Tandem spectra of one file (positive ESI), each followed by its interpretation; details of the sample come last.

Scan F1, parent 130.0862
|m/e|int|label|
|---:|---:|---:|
|69.070|3||
|84.045|100|C4H6NO+ (C2H6O lost)|
|84.081|5|C5H10N+ (CH2O2 lost)|
|85.048|3||
|87.004|2||
|130.086|4|C6H12NO2+ precursor|
Assignment: Ion formula C6H12NO2+; adduct and structure open. RT = 4.8 min Energy setting: 30.

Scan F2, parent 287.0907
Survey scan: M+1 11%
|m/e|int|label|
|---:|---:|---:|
|112.051|12||
|131.049|9|C9H7O+|
|136.062|9||
|183.029|100|C8H7O5+|
|186.016|3||
|287.091|51|C16H15O5+ precursor|
Assignment: Ion C16H15O5+, likely [M+H]+ of C16H14O5; structure open. RT = 4.8 min Energy setting: 30.

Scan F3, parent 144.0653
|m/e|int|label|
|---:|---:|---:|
|53.039|2||
|55.019|3||
|56.050|2||
|57.034|3||
|70.066|11|C4H8N+ (C2H2O3 lost)|
|71.050|21|C4H7O+ (C2H3NO2 lost)|
|81.034|8|C5H5O+ (CH5NO2 lost)|
|84.045|5|C4H6NO+ (C2H4O2 lost)|
|84.960|36||
|85.029|7|C4H5O2+ (C2H5NO lost)|
|85.065|2||
|97.008|3||
|97.029|3||
|98.060|78|C5H8NO+ (CH2O2 lost)|
|98.097|12||
|99.044|100|C5H7O2+ (CH3NO lost)|
|102.055|5|C4H8NO2+ (C2H2O lost)|
|102.971|8||
|120.024|9||
|120.981|3||
|121.966|3||
|125.023|11||
|126.055|5|C6H8NO2+ (H2O lost)|
|126.091|2||
|127.039|24|C6H7O3+ (NH3 lost)|
|144.065|29|C6H10NO3+ precursor|
Assignment: Ion formula C6H10NO3+; adduct and structure open. Possibly formed in the source. RT = 4.8 min Energy setting: 30.

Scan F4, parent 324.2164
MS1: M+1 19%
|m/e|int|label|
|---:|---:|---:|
|57.071|30|C4H9+|
|149.023|100|C8H5O3+|
|150.027|6||
|167.034|6|C8H7O4+|
Assignment: Ion C18H30NO4+, likely [M+NH4]+ of C18H26O4; structure open. RT = 4.8 min Energy setting: 30.

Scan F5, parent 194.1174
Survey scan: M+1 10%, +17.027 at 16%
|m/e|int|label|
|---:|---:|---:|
|58.066|11|C3H8N+|
|70.066|2|C4H8N+|
|88.040|1|C3H6NO2+|
|89.060|1||
|91.055|1||
|105.070|1||
|120.081|4|C8H10N+ (C3H6O2 lost)|
|130.050|1||
|133.029|3||
|134.081|5||
|135.044|27|C8H7O2+ (C3H9N lost)|
|136.047|1||
|141.970|1||
|145.029|2||
|146.961|1||
|148.076|2|C9H10NO+ (C2H6O lost)|
|148.112|1||
|149.059|2|C9H9O2+ (C2H7N lost)|
|153.040|1||
|163.039|3||
|166.086|1|C9H12NO2+ (C2H4 lost)|
|168.966|1||
|170.973|2||
|176.070|1||
|177.054|8||
|194.118|100|C11H16NO2+ precursor|
Assignment: Ion formula C11H16NO2+; adduct and structure open. RT = 4.9 min Energy setting: 30.
Structure candidates for C11H16NO2 [M]+, most likely first: (4-carboxyphenyl)methyl-trimethylazanium, C[N+](C)(C)Cc1ccc(C(=O)O)cc1 (30%); (3-carboxyphenyl)methyl-trimethylazanium, C[N+](C)(C)Cc1cccc(C(=O)O)c1 (4%); none of these (66%)

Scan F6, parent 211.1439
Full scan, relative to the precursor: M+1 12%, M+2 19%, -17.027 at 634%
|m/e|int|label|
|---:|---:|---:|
|67.055|3|C5H7+|
|69.071|3|C5H9+|
|70.066|28|C4H8N+|
|72.082|8|C4H10N+|
|79.055|2|C6H7+|
|81.034|3|C5H5O+|
|81.070|8|C6H9+|
|83.086|4|C6H11+|
|86.061|3|C4H8NO+|
|86.097|37|C5H12N+|
|93.070|3|C7H9+|
|95.049|2|C6H7O+|
|95.086|4|C7H11+|
|97.065|3|C6H9O+|
|98.060|11|C5H8NO+|
|99.045|3|C5H7O2+|
|109.102|8|C8H13+|
|113.964|4||
|119.087|3|C9H11+ (C2H8N2O2 lost)|
|123.081|3|C8H11O+ (C3H8N2O lost)|
|131.974|8||
|133.103|2||
|135.117|4|C10H15+ (CH4N2O2 lost)|
|136.076|3|C8H10NO+ (C3H9NO lost)|
|138.054|2|C7H8NO2+ (C4H11N lost)|
|164.107|4|C10H14NO+ (CH5NO lost)|
|166.087|3|C9H12NO2+ (C2H7N lost)|
|183.149|11|C10H19N2O+ (CO lost)|
|184.097|3||
|188.925|3||
|193.123|2||
|193.931|4||
|194.081|5||
|195.076|3||
|205.928|10||
|211.144|100|C11H19N2O2+ precursor|
Assignment: Ion C11H19N2O2+, likely [M+H]+ of C11H18N2O2; structure open. RT = 4.9 min Energy setting: 30.
Structure candidates for C11H18N2O2 [M+H]+, most likely first: Cyclo(proline-leucine), CC(C)CC1NC(=O)C2CCCN2C1=O (46%); none of these (54%)

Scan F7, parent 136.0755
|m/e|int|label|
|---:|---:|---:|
|55.019|13|C3H3O+ (C5H7N lost)|
|55.055|18|C4H7+ (C4H3NO lost)|
|55.935|6||
|57.034|4||
|57.071|4||
|65.006|5||
|67.055|6|C5H7+ (C3H3NO lost)|
|69.070|5|C5H9+ (C3HNO lost)|
|72.081|6||
|73.029|15||
|73.065|17||
|79.055|15|C6H7+ (C2H3NO lost)|
|81.070|75|C6H9+ (C2HNO lost)|
|88.022|4||
|90.948|11||
|91.055|100|C7H7+ (CH3NO lost)|
|93.070|29|C7H9+ (HNCO lost)|
|94.040|17||
|94.066|13|C6H8N+ (C2H2O lost)|
|95.049|4||
|95.086|53||
|105.070|5||
|107.049|18|C7H7O+ (CH3N lost)|
|107.060|4||
|107.086|68||
|108.089|6||
|108.959|10||
|109.065|18|C7H9O+ (HCN lost)|
|109.076|5||
|110.035|20||
|117.960|4||
|118.065|21|C8H8N+ (H2O lost)|
|119.016|5||
|119.036|24||
|119.050|14|C8H7O+ (NH3 lost)|
|136.075|85|C8H10NO+ precursor|
Assignment: Ion formula C8H10NO+; adduct and structure open. RT = 4.9 min Energy setting: 30.

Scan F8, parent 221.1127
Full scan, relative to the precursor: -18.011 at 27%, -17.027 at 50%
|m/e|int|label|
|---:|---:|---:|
|57.071|2||
|58.066|5|C3H8N+|
|72.045|7|C3H6NO+|
|90.055|5|C3H8NO2+|
|98.060|5|C5H8NO+|
|101.071|2||
|102.055|2||
|104.107|100|C5H14NO+|
|116.071|5|C5H10NO2+|
|119.049|5||
|132.065|8|C5H10NO3+ (C3H7NO2 lost)|
|144.065|13|C6H10NO3+ (C2H7NO2 lost)|
|158.081|2||
|162.076|26|C6H12NO4+ (C2H5NO lost)|
|163.039|6||
|175.087|9||
|178.122|8||
|203.103|90|C8H15N2O4+ (H2O lost)|
|204.065|4||
|204.087|5|C8H14NO5+ (NH3 lost)|
|205.159|5||
|221.114|3|C8H17N2O5+ precursor|
Assignment: Ion C8H17N2O5+, likely [M+H]+ of C8H16N2O5; structure open. RT = 5.0 min Energy setting: 30.
Structure candidates for C8H16N2O5 [M+H]+, most likely first: 5-amino-2-(2,3-dihydroxypropylamino)-5-oxopentanoic acid, NC(=O)CCC(NCC(O)CO)C(=O)O (8%); CC(NC(CCC(N)=O)C(=O)O)C(O)O (6%); none of these (86%)

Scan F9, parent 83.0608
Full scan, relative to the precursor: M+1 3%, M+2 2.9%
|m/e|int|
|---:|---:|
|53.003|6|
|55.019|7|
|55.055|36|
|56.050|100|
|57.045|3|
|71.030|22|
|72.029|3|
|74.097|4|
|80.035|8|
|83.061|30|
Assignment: Unknown. RT = 5.0 min Energy setting: 30.

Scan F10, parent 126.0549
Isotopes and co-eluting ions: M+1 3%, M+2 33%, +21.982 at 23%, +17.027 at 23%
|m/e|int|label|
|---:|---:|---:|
|53.039|8|C4H5+ (C2H3NO2 lost)|
|55.019|12|C3H3O+ (C3H5NO lost)|
|55.055|8|C4H7+ (C2HNO2 lost)|
|56.050|6|C3H6N+ (C3H2O2 lost)|
|57.034|4|C3H5O+ (C3H3NO lost)|
|68.050|3||
|69.034|3||
|70.066|8|C4H8N+ (C2O2 lost)|
|71.050|17|C4H7O+ (C2HNO lost)|
|80.050|40|C5H6N+ (CH2O2 lost)|
|81.034|23|C5H5O+ (CH3NO lost)|
|81.045|6||
|81.070|7||
|82.029|3||
|82.066|16|C5H8N+ (CO2 lost)|
|83.050|3||
|84.045|23|C4H6NO+ (C2H2O lost)|
|84.081|6||
|84.960|19||
|85.029|3||
|97.029|7|C5H5O2+ (CH3N lost)|
|97.040|3||
|98.060|22|C5H8NO+ (CO lost)|
|99.044|12|C5H7O2+ (HCN lost)|
|102.971|5||
|107.061|6||
|108.045|82|C6H6NO+ (H2O lost)|
|109.029|33|C6H5O2+ (NH3 lost)|
|109.040|7||
|109.065|3||
|109.101|6||
|110.024|23|C5H4NO2+ (CH4 lost)|
|126.055|100|C6H8NO2+ precursor|
Assignment: Ion formula C6H8NO2+; adduct and structure open. RT = 5.1 min Energy setting: 30.

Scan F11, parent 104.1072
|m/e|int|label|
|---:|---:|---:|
|58.066|64|C3H8N+ (C2H6O lost)|
|60.082|13|C3H10N+ (C2H4O lost)|
|69.034|2||
|86.060|3||
|87.045|6||
|104.107|100|C5H14NO+ precursor|
Assignment: Ion formula C5H14NO+; adduct and structure open. RT = 5.1 min Energy setting: 30.

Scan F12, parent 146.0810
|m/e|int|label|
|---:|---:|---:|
|53.039|3||
|55.055|8|C4H7+ (C2H5NO3 lost)|
|56.050|3||
|57.034|5|C3H5O+ (C3H7NO2 lost)|
|61.011|7||
|69.034|5|C4H5O+ (C2H7NO2 lost)|
|71.050|27|C4H7O+ (C2H5NO2 lost)|
|72.045|4||
|72.081|5|C4H10N+ (C2H2O3 lost)|
|81.034|13|C5H5O+ (CH7NO2 lost)|
|82.066|10|C5H8N+ (CH2O2 + H2O lost)|
|83.050|7|C5H7O+ (CH5NO2 lost)|
|84.081|17|C5H10N+ (CH2O3 lost)|
|85.029|10|C4H5O2+ (C2H7NO lost)|
|86.061|7|C4H8NO+ (C2H4O2 lost)|
|87.027|6||
|87.044|8|C4H7O2+ (C2H5NO lost)|
|88.969|4||
|98.061|7|C5H8NO+ (CH4O2 lost)|
|99.044|100|C5H7O2+ (CH5NO lost)|
|100.022|5||
|100.048|15||
|100.076|23|C5H10NO+ (CH2O2 lost)|
|100.112|5||
|101.043|5||
|110.060|4||
|111.044|5|C6H7O2+ (H2O + NH3 lost)|
|118.065|30||
|123.965|5||
|127.039|28||
|128.019|6||
|128.071|12|C6H10NO2+ (H2O lost)|
|128.951|17||
|129.055|5|C6H9O3+ (NH3 lost)|
|130.086|9||
|146.081|19|C6H12NO3+ precursor|
Assignment: Ion formula C6H12NO3+; adduct and structure open. RT = 5.1 min Energy setting: 30.

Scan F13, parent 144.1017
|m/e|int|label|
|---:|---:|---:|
|53.039|2||
|55.019|3||
|55.055|2||
|57.034|2||
|58.066|3||
|70.066|11|C4H8N+ (C3H6O2 lost)|
|71.050|21|C4H7O+ (C3H7NO lost)|
|81.034|8|C5H5O+ (C2H9NO lost)|
|84.045|5|C4H6NO+ (C3H8O lost)|
|84.960|22||
|85.029|6|C4H5O2+ (C3H9N lost)|
|98.060|84|C5H8NO+ (C2H6O lost)|
|98.097|12|C6H12N+ (CH2O2 lost)|
|99.044|100|C5H7O2+ (C2H7N lost)|
|100.076|2||
|102.055|5|C4H8NO2+ (C3H6 lost)|
|102.092|3||
|102.970|6||
|120.024|6||
|120.981|4||
|121.966|3||
|125.023|5||
|126.027|2||
|126.055|5||
|126.092|3||
|127.039|27||
|144.102|48|C7H14NO2+ precursor|
Assignment: Ion formula C7H14NO2+; adduct and structure open. RT = 5.1 min Energy setting: 30.

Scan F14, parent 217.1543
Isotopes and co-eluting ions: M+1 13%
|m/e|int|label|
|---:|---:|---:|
|55.055|1||
|58.066|2|C3H8N+|
|60.082|26|C3H10N+|
|69.070|1|C5H9+|
|70.066|4|C4H8N+|
|74.024|1|C2H4NO2+|
|76.040|3|C2H6NO2+|
|83.049|1||
|111.117|1||
|112.076|15|C6H10NO+|
|115.087|1||
|157.097|2|C7H13N2O2+ (C3H8O lost)|
|158.081|1|C7H12NO3+ (C3H9N lost)|
|175.018|2||
|175.108|2|C7H15N2O3+ (C3H6 lost)|
|189.034|3||
|200.128|2|C10H18NO3+ (NH3 lost)|
|217.155|100|C10H21N2O3+ precursor|
Assignment: Ion formula C10H21N2O3+; adduct and structure open. RT = 5.1 min Energy setting: 30.

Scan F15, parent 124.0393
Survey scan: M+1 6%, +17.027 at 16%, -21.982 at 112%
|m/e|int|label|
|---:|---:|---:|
|53.039|1||
|55.055|1||
|67.055|2||
|68.050|2|C4H6N+ (C2O2 lost)|
|78.034|1||
|79.018|1|C5H3O+ (CH3NO lost)|
|79.055|3||
|80.050|11|C5H6N+ (CO2 lost)|
|81.070|2||
|82.066|5||
|84.045|2||
|95.049|7||
|95.061|1||
|96.045|25|C5H6NO+ (CO lost)|
|96.081|1||
|97.008|2||
|97.029|5|C5H5O2+ (HCN lost)|
|97.040|2||
|97.048|1||
|97.065|1||
|97.076|1||
|100.024|1||
|106.029|1|C6H4NO+ (H2O lost)|
|107.060|3||
|112.039|5||
|124.039|100|C6H6NO2+ precursor|
Assignment: Ion formula C6H6NO2+; adduct and structure open. RT = 5.1 min Energy setting: 30.
Structure candidates for C6H5NO2 [M+H]+, most likely first: nicotinic acid, O=C(O)c1cccnc1 (30%); none of these (70%)

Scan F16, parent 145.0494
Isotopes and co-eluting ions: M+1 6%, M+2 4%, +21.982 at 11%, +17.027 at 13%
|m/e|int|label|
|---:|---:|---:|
|53.039|3||
|55.019|3||
|55.055|3||
|57.034|3||
|70.066|6||
|71.050|24|C4H7O+ (C2H2O3 lost)|
|72.045|3||
|81.034|8|C5H5O+ (CH2O2 + H2O lost)|
|82.066|2||
|84.045|3||
|84.960|8||
|85.029|6|C4H5O2+ (C2H4O2 lost)|
|98.060|41||
|98.097|5||
|99.044|100|C5H7O2+ (CH2O2 lost)|
|100.048|4||
|100.076|8||
|102.055|2||
|118.065|7||
|121.966|5||
|126.055|2||
|127.039|26|C6H7O3+ (H2O lost)|
|128.071|4||
|145.049|19|C6H9O4+ precursor|
Assignment: Ion formula C6H9O4+; adduct and structure open. RT = 5.1 min Energy setting: 30.

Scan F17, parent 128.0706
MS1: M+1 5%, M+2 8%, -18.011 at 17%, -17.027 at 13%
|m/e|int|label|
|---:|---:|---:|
|53.039|3|C4H5+ (C2H5NO2 lost)|
|55.019|7|C3H3O+ (C3H7NO lost)|
|55.055|16|C4H7+ (C2H3NO2 lost)|
|55.935|3||
|56.050|3|C3H6N+ (C3H4O2 lost)|
|57.034|5|C3H5O+ (C3H5NO lost)|
|57.045|15||
|57.071|7|C4H9+ (C2HNO2 lost)|
|59.050|4||
|67.055|3|C5H7+ (CH3NO2 lost)|
|69.034|4|C4H5O+ (C2H5NO lost)|
|69.071|23|C5H9+ (CHNO2 lost)|
|70.066|3|C4H8N+ (C2H2O2 lost)|
|71.050|8|C4H7O+ (C2H3NO lost)|
|72.081|3|C4H10N+ (C2O2 lost)|
|73.065|8|C4H9O+ (C2HNO lost)|
|81.034|9|C5H5O+ (CH5NO lost)|
|81.070|4||
|82.066|71|C5H8N+ (CH2O2 lost)|
|83.050|29|C5H7O+ (CH3NO lost)|
|83.061|20||
|83.086|7||
|84.045|25|C4H6NO+ (C2H4O lost)|
|84.081|4|C5H10N+ (CO2 lost)|
|86.061|9|C4H8NO+ (C2H2O lost)|
|86.097|9||
|87.044|7|C4H7O2+ (C2H3N lost)|
|99.044|6|C5H7O2+ (CH3N lost)|
|100.076|25|C5H10NO+ (CO lost)|
|101.060|3|C5H9O2+ (HCN lost)|
|109.029|15||
|110.024|11||
|110.060|16|C6H8NO+ (H2O lost)|
|111.044|12|C6H7O2+ (NH3 lost)|
|111.117|7||
|128.071|100|C6H10NO2+ precursor|
Assignment: Ion formula C6H10NO2+; adduct and structure open. RT = 5.1 min Energy setting: 30.

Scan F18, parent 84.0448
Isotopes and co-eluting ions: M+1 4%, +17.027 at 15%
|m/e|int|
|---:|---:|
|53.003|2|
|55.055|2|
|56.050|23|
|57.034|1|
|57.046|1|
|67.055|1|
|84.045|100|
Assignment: No confident match or formula. RT = 5.1 min Energy setting: 30.

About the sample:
Organism: Mus musculus
Mass spectrometer: Thermo Q Exactive Orbitrap
Method: positive mode
Time: day 21 after surgery
Material: kidney
Strain: C57BL/6
Treatment: unilateral ischemia-reperfusion (UIR)
Sample metadata: surgery: UIR
Project: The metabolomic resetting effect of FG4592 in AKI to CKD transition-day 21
